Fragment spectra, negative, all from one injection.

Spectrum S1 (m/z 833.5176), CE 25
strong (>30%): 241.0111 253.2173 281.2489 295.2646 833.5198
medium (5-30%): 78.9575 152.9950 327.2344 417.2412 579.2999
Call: phosphatidylinositol; PI 16:1_18:1; C43H79O13P; [M-H]-. Chain lengths come from the fragments; sn-positions and double-bond positions are open. Elutes at 423 s.
Peaks:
  152.9950: C3H6O5P-
  241.0111: C6H10O8P-
  253.2173: C16H29O2-
  281.2489: C18H33O2-
  295.2646: C19H35O2-
  417.2412: C21H38O6P-
  833.5198: C43H78O13P- precursor

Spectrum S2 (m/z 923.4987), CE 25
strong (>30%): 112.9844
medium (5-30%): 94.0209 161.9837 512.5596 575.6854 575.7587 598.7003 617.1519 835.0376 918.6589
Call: No annotation. Elutes at 413 s.

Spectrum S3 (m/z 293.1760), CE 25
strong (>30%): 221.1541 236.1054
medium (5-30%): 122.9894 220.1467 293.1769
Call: Likely formula C17H26O4 ([M-H]-, ion C17H25O4-). Confidence 0.99. Elutes at 394 s.
Peaks:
  220.1467: C14H20O2-•
  221.1541: C14H21O2-
  236.1054: C13H16O4-•
  293.1769: C17H25O4- precursor
Structure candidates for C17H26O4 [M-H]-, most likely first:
  37% CC(C)(C)C1=CC(O)(CCC(=O)O)C=C(C(C)(C)C)C1=O
  4% CCOC(=O)C1=CC(O)(C(C)(C)C)C(=O)C(C(C)(C)C)=C1
  4% (3,5-ditert-butyl-4-hydroxyphenyl) 3-hydroxypropanoate, CC(C)(C)c1cc(OC(=O)CCO)cc(C(C)(C)C)c1O
  55% none of these

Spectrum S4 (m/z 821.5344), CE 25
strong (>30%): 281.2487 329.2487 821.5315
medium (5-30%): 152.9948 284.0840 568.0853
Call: Fragments are those of a phosphatidylglycerol (or its isomer BMP). Mass fits PG 18:1_22:5, C46H79O10P, as [M-H]-. Chain lengths come from the fragments; sn-positions and double-bond positions are open. Elutes at 422 s.
Peaks:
  152.9948: C3H6O5P-
  281.2487: C18H33O2-
  329.2487: C22H33O2-
  821.5315: C46H78O10P- precursor

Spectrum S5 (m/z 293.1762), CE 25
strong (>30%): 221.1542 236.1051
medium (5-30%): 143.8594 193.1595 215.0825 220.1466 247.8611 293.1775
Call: Composition C17H25O4-; not identified further. Confidence 1.00. Elutes at 386 s.
Peaks:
  193.1595: C13H21O-
  220.1466: C14H20O2-•
  221.1542: C14H21O2-
  236.1051: C13H16O4-•
  293.1775: C17H25O4- precursor

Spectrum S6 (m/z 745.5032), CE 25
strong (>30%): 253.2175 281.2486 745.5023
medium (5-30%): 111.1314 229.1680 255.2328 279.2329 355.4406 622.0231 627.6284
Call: Likely formula C40H75O10P ([M-H]-, ion C40H74O10P-). Class: Glycerophospholipids. Confidence 0.95. Elutes at 410 s.
Peaks:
  253.2175: C16H29O2-
  255.2328: C16H31O2-
  279.2329: C18H31O2-
  281.2486: C18H33O2-
  745.5023: C40H74O10P- precursor

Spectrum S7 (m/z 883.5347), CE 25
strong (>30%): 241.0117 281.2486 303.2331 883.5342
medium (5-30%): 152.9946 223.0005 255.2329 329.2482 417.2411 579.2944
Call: PI 18:1_20:4, C47H81O13P, [M-H]-; phosphatidylinositol by its class-specific fragments. Elutes at 428 s.
Peaks:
  223.0005: C6H8O7P-
  241.0117: C6H10O8P-
  255.2329: C16H31O2-
  281.2486: C18H33O2-
  303.2331: C20H31O2-
  329.2482: C22H33O2-
  417.2411: C21H38O6P-
  579.2944: C27H48O11P-
  883.5342: C47H80O13P- precursor

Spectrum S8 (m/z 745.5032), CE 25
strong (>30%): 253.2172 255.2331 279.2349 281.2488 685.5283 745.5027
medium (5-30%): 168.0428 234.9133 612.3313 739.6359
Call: Likely formula C40H75O10P ([M-H]-, ion C40H74O10P-). Class: Glycerophospholipids. Confidence 0.97. Elutes at 417 s.
Peaks:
  168.0428: C8H8O4-•
  253.2172: C16H29O2-
  255.2331: C16H31O2-
  281.2488: C18H33O2-
  745.5027: C40H74O10P- precursor

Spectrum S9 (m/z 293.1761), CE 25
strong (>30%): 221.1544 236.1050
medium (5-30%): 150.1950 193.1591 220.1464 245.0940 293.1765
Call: Composition C17H25O4-; not identified further. Confidence 1.00. Elutes at 400 s.
Peaks:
  193.1591: C13H21O-
  220.1464: C14H20O2-•
  221.1544: C14H21O2-
  236.1050: C13H16O4-•
  293.1765: C17H25O4- precursor

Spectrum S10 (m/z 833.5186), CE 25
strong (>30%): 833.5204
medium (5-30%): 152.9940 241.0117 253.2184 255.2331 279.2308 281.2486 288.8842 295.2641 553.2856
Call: PI 16:1_18:1, C43H79O13P, [M-H]-; phosphatidylinositol by its class-specific fragments. Chain lengths come from the fragments; sn-positions and double-bond positions are open. Elutes at 440 s.
Peaks:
  241.0117: C6H10O8P-
  255.2331: C16H31O2-
  281.2486: C18H33O2-
  295.2641: C19H35O2-
  833.5204: C43H78O13P- precursor

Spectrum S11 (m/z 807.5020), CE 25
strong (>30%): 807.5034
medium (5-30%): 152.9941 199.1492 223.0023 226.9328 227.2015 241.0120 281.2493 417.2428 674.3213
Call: Fragments are those of a phosphatidylinositol. Mass fits PI 14:0_18:1, C41H77O13P, as [M-H]-. Double-bond positions are not determined. Elutes at 414 s.
Peaks:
  199.1492: C15H19-
  223.0023: C6H8O7P-
  227.2015: C14H27O2-
  241.0120: C6H10O8P-
  281.2493: C18H33O2-
  417.2428: C28H33O3-
  807.5034: C41H76O13P- precursor

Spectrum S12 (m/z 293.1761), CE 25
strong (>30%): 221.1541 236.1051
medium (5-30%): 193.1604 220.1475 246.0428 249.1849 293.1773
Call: Likely formula C17H26O4 ([M-H]-, ion C17H25O4-). Confidence 0.98. Elutes at 430 s.
Peaks:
  193.1604: C13H21O-
  220.1475: C14H20O2-•
  221.1541: C14H21O2-
  236.1051: C13H16O4-•
  293.1773: C17H25O4- precursor
Structure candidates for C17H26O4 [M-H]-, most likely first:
  36% CC(C)(C)C1=CC(O)(CCC(=O)O)C=C(C(C)(C)C)C1=O
  4% CCOC(=O)C1=CC(O)(C(C)(C)C)C(=O)C(C(C)(C)C)=C1
  4% (3,5-ditert-butyl-4-hydroxyphenyl) 3-hydroxypropanoate, CC(C)(C)c1cc(OC(=O)CCO)cc(C(C)(C)C)c1O
  56% none of these

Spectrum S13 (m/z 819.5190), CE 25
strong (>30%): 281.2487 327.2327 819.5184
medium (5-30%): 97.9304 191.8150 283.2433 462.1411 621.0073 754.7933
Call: Likely formula C46H77O10P ([M-H]-, ion C46H76O10P-). Class: Glycerophospholipids. Confidence 0.98. Elutes at 415 s.
Peaks:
  281.2487: C18H33O2-
  283.2433: C21H31-
  327.2327: C22H31O2-
  819.5184: C46H76O10P- precursor

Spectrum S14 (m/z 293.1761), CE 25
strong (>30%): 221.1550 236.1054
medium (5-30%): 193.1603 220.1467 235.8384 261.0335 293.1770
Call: Composition C17H25O4-; not identified further. Confidence 1.00. Elutes at 438 s.
Peaks:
  193.1603: C13H21O-
  220.1467: C14H20O2-•
  221.1550: C14H21O2-
  236.1054: C13H16O4-•
  293.1770: C17H25O4- precursor

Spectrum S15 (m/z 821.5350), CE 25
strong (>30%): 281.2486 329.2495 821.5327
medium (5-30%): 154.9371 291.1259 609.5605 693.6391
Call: Likely formula C46H79O10P ([M-H]-, ion C46H78O10P-). Class: Glycerophospholipids. Confidence 0.93. Elutes at 430 s.
Peaks:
  281.2486: C18H33O2-
  329.2495: C22H33O2-
  609.5605: C42H73O2-
  821.5327: C46H78O10P- precursor

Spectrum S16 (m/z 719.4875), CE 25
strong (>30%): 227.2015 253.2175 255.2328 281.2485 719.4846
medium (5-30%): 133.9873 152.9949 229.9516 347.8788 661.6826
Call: [M-H]- of PG 32:1, C38H73O10P (rule-based lipid annotation). Sum composition; the individual chains are not resolved. Elutes at 403 s.
Peaks:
  152.9949: C3H6O5P-
  227.2015: C14H27O2-
  253.2175: C16H29O2-
  255.2328: C16H31O2-
  281.2485: C18H33O2-
  719.4846: C38H72O10P- precursor

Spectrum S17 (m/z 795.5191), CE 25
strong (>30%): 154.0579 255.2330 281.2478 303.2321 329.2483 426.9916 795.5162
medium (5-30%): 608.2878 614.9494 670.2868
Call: Tentative composition C44H76O10P-. Elutes at 419 s.
Peaks:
  255.2330: C16H31O2-
  281.2478: C18H33O2-
  303.2321: C20H31O2-
  329.2483: C22H33O2-
  795.5162: C44H76O10P- precursor

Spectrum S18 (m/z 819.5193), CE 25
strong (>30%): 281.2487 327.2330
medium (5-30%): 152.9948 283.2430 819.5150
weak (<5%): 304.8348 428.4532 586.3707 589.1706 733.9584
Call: [M-H]- of PG 18:1_22:6, C46H77O10P (rule-based lipid annotation). Elutes at 388 s.
Peaks:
  152.9948: C3H6O5P-
  281.2487: C18H33O2-
  283.2430: C21H31-
  327.2330: C22H31O2-
  819.5150: C46H76O10P- precursor

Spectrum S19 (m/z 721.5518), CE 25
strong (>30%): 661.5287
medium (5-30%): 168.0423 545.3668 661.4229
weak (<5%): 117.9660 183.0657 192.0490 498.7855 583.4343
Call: [M+HCOO]- of SM 32:0;O2, C37H77N2O6P (rule-based lipid annotation). Only the total of carbons and double bonds is known. Elutes at 435 s.
Peaks:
  168.0423: C4H11NO4P-
  583.4343: C30H64O8P-
  661.5287: C36H74N2O6P-

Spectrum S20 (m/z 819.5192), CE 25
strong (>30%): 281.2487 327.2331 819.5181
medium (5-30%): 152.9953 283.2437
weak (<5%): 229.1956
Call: PG 18:1_22:6, C46H77O10P, [M-H]-; phosphatidylglycerol (or its isomer BMP) by its class-specific fragments. Elutes at 408 s.
Peaks:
  152.9953: C3H6O5P-
  281.2487: C18H33O2-
  283.2437: C21H31-
  327.2331: C22H31O2-
  819.5181: C46H76O10P- precursor

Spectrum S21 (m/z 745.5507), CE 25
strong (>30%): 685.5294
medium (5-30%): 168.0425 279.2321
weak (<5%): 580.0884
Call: [M+HCOO]- of SM 34:2;O2, C39H77N2O6P (rule-based lipid annotation). Only the total of carbons and double bonds is known. Elutes at 435 s.
Peaks:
  168.0425: C4H11NO4P-
  279.2321: C18H31O2-
  685.5294: C38H74N2O6P-

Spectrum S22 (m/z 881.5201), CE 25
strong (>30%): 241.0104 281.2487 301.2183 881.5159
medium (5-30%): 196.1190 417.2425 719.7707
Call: [M-H]- of PI 18:1_20:5, C47H79O13P (rule-based lipid annotation). Chain lengths come from the fragments; sn-positions and double-bond positions are open. Elutes at 392 s.
Peaks:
  281.2487: C18H33O2-
  417.2425: C28H33O3-
  881.5159: C47H78O13P- precursor

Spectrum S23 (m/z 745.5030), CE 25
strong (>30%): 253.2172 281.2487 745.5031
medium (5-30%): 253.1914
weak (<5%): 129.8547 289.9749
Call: Likely formula C40H75O10P ([M-H]-, ion C40H74O10P-). Class: Glycerophospholipids. Confidence 0.93. Elutes at 402 s.
Peaks:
  253.2172: C16H29O2-
  281.2487: C18H33O2-
  745.5031: C40H74O10P- precursor

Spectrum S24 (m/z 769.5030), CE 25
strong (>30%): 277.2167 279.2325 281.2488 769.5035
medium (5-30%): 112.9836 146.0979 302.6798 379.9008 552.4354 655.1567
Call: Likely formula C42H75O10P ([M-H]-, ion C42H74O10P-). Class: Glycerophospholipids. Confidence 0.94. Elutes at 380 s.
Peaks:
  277.2167: C18H29O2-
  279.2325: C18H31O2-
  281.2488: C18H33O2-
  769.5035: C42H74O10P- precursor

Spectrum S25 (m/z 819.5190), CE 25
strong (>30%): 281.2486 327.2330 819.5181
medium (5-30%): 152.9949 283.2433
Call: PG 18:1_22:6, C46H77O10P, [M-H]-; phosphatidylglycerol (or its isomer BMP) by its class-specific fragments. Chain lengths come from the fragments; sn-positions and double-bond positions are open. Elutes at 402 s.
Peaks:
  152.9949: C3H6O5P-
  281.2486: C18H33O2-
  283.2433: C21H31-
  327.2330: C22H31O2-
  819.5181: C46H76O10P- precursor

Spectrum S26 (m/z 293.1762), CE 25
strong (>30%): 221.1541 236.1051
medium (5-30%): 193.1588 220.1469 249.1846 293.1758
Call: Likely formula C17H26O4 ([M-H]-, ion C17H25O4-). Confidence 0.98. Elutes at 423 s.
Peaks:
  193.1588: C13H21O-
  220.1469: C14H20O2-•
  221.1541: C14H21O2-
  236.1051: C13H16O4-•
  293.1758: C17H25O4- precursor
Structure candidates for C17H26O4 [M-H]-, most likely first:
  37% CC(C)(C)C1=CC(O)(CCC(=O)O)C=C(C(C)(C)C)C1=O
  4% CCOC(=O)C1=CC(O)(C(C)(C)C)C(=O)C(C(C)(C)C)=C1
  4% (3,5-ditert-butyl-4-hydroxyphenyl) 3-hydroxypropanoate, CC(C)(C)c1cc(OC(=O)CCO)cc(C(C)(C)C)c1O
  55% none of these

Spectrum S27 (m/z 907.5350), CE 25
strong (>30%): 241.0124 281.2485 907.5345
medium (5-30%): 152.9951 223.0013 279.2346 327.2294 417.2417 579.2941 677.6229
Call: Composition C49H80O13P-; not identified further. Class: Glycerophospholipids. Confidence 0.99. Elutes at 420 s.
Peaks:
  152.9951: C3H6O5P-
  223.0013: C6H8O7P-
  241.0124: C6H10O8P-
  281.2485: C18H33O2-
  417.2417: C21H38O6P-
  579.2941: C27H48O11P-
  907.5345: C49H80O13P- precursor

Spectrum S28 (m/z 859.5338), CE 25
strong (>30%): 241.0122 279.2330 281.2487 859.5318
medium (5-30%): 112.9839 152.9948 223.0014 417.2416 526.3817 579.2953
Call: [M-H]- of PI 18:1_18:2, C45H81O13P (rule-based lipid annotation). Elutes at 439 s.
Peaks:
  152.9948: C3H6O5P-
  223.0014: C6H8O7P-
  241.0122: C6H10O8P-
  279.2330: C18H31O2-
  281.2487: C18H33O2-
  417.2416: C21H38O6P-
  579.2953: C27H48O11P-
  859.5318: C45H80O13P- precursor

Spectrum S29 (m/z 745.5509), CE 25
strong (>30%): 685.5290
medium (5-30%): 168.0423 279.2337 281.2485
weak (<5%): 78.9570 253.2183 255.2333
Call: sphingomyelin; SM 34:2;O2; C39H77N2O6P; [M+HCOO]-. Sum composition; the individual chains are not resolved. Elutes at 428 s.
Peaks:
  168.0423: C4H11NO4P-
  279.2337: C18H31O2-
  281.2485: C18H33O2-
  685.5290: C38H74N2O6P-

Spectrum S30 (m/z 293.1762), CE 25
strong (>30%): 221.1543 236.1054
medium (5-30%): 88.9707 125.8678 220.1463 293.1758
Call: Composition C17H25O4-; not identified further. Confidence 1.00. Elutes at 417 s.
Peaks:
  220.1463: C14H20O2-•
  221.1543: C14H21O2-
  236.1054: C13H16O4-•
  293.1758: C17H25O4- precursor

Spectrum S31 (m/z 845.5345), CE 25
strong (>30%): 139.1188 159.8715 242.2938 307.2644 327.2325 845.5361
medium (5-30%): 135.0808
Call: Composition C48H78O10P-; not identified further. Class: Glycerophospholipids. Confidence 0.92. Elutes at 416 s.
Peaks:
  135.0808: C9H11O-
  307.2644: C20H35O2-
  327.2325: C22H31O2-
  845.5361: C48H78O10P- precursor

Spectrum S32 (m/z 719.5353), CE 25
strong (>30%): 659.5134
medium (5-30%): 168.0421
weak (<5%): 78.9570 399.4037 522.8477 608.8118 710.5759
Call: sphingomyelin; SM 32:1;O2; C37H75N2O6P; [M+HCOO]-. Sum composition; the individual chains are not resolved. Elutes at 419 s.
Peaks:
  168.0421: C8H8O4-•
  659.5134: C36H72N2O6P-

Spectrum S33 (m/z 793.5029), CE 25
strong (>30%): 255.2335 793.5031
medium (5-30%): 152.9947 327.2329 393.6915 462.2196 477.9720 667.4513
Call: Level 3: PG 16:0_22:6 | C44H75O10P | [M-H]-. Chain lengths come from the fragments; sn-positions and double-bond positions are open. Elutes at 404 s.
Peaks:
  255.2335: C16H31O2-
  327.2329: C22H31O2-
  667.4513: C41H64O5P-
  793.5031: C44H74O10P- precursor

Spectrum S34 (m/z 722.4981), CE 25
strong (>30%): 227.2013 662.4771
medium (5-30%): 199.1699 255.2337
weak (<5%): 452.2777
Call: Head-group and chain ions give phosphatidylcholine: PC 14:0_14:0, C36H72NO8P, [M+HCOO]-. Elutes at 426 s.
Peaks:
  199.1699: C12H23O2-
  227.2013: C14H27O2-
  255.2337: C16H31O2-
  452.2777: C21H43NO7P-
  662.4771: C35H69NO8P-

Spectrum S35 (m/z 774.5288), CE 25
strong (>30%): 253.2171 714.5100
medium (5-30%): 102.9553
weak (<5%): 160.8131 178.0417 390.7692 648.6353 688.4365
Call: Level 3: PC 16:1_16:1 | C40H76NO8P | [M+HCOO]-. Double-bond positions are not determined. Elutes at 438 s.
Peaks:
  253.2171: C16H29O2-

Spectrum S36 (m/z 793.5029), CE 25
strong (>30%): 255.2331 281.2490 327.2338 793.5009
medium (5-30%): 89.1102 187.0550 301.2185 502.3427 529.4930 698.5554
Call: Likely formula C44H75O10P ([M-H]-, ion C44H74O10P-). Class: Glycerophospholipids. Confidence 0.96. Elutes at 380 s.
Peaks:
  255.2331: C16H31O2-
  281.2490: C18H33O2-
  327.2338: C22H31O2-
  793.5009: C44H74O10P- precursor

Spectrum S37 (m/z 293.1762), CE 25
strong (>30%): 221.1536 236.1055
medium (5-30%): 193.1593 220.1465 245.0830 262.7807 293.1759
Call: Likely formula C17H26O4 ([M-H]-, ion C17H25O4-). Confidence 0.97. Elutes at 409 s.
Peaks:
  193.1593: C13H21O-
  220.1465: C14H20O2-•
  236.1055: C13H16O4-•
  293.1759: C17H25O4- precursor
Structure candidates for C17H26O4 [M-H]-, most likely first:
  36% CC(C)(C)C1=CC(O)(CCC(=O)O)C=C(C(C)(C)C)C1=O
  4% CCOC(=O)C1=CC(O)(C(C)(C)C)C(=O)C(C(C)(C)C)=C1
  4% (3,5-ditert-butyl-4-hydroxyphenyl) 3-hydroxypropanoate, CC(C)(C)c1cc(OC(=O)CCO)cc(C(C)(C)C)c1O
  56% none of these

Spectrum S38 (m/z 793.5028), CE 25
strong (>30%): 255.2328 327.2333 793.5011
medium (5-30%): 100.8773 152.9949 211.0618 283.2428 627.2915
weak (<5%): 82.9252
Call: Fragments are those of a phosphatidylglycerol (or its isomer BMP). Mass fits PG 16:0_22:6, C44H75O10P, as [M-H]-. Chain lengths come from the fragments; sn-positions and double-bond positions are open. Elutes at 396 s.
Peaks:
  152.9949: C3H6O5P-
  211.0618: C10H11O5-
  255.2328: C16H31O2-
  283.2428: C21H31-
  327.2333: C22H31O2-
  793.5011: C44H74O10P- precursor

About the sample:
MS platform: Thermo Q Exactive Orbitrap
Run details: run type: pooled QC; method: negative ion mode; chromatography: Reversed phase; ACQUITY UPLC CSH C18 (150 x 2.1mm,1.7um); material: Renal cancer cells (RCC4)
Title: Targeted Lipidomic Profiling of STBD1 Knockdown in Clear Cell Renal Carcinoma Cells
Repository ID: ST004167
